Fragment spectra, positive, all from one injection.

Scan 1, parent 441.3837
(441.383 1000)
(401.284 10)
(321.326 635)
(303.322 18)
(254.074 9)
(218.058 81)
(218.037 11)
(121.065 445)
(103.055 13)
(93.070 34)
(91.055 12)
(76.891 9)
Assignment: Composition C29H49N2O+; not identified further. Likely class: Phenols. Retention 6.2 min.

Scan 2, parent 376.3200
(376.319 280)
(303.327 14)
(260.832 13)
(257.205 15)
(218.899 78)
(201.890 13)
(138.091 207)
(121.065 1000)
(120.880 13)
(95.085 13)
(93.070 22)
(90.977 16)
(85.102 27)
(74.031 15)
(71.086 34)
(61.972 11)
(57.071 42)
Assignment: [M+H]+ of C24H41NO2; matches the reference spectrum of CCCCCCCCCCCCCCCC(=O)NCCc1ccc(O)cc1. Ambiguous: N-(3-Methoxybenzyl)palmitamide fits too. Retention 6.2 min.

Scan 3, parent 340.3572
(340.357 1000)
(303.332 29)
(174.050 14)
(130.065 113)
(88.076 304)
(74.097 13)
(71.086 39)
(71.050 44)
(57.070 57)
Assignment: Ion C22H46NO+, likely [M+H]+ of C22H45NO; structure open. Retention 7.0 min.
Possible structures for C22H45NO [M+H]+ (probability): N-octadecylbutanamide, CCCCCCCCCCCCCCCCCCNC(=O)CCC, p=47%; 2-methyl-N-octadecylpropanamide, CCCCCCCCCCCCCCCCCCNC(=O)C(C)C, p=4%; other, p=49%

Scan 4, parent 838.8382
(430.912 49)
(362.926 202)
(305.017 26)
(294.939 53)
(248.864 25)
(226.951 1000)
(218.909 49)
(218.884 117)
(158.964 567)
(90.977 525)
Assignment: No annotation. Retention 7.1 min.

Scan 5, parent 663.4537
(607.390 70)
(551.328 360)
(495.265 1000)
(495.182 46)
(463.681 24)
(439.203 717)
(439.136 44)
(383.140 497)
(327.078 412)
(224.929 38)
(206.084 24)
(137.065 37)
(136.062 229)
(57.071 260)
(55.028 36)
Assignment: No confident match or formula. Retention 7.7 min.

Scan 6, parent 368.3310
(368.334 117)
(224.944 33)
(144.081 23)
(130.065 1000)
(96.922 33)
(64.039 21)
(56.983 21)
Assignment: Composition C26H42N+; not identified further. Retention 8.0 min.
Possible structures for C26H41N [M+H]+ (probability): 2-tetradecyl-2,3,4,9-tetrahydro-1H-carbazole, CCCCCCCCCCCCCCC1CCc2c([nH]c3ccccc23)C1, p=8%; 1-tetradecyl-2,3,4,9-tetrahydro-1H-carbazole, CCCCCCCCCCCCCCC1CCCc2c1[nH]c1ccccc21, p=7%; other, p=85%

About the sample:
Species: Escherichia coli
Mass spectrometer: Q Exactive HF
Preparation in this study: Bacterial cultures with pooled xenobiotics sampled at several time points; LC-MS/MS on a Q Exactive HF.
This injection: time: time point 9; method: Q Exactive HF
Project: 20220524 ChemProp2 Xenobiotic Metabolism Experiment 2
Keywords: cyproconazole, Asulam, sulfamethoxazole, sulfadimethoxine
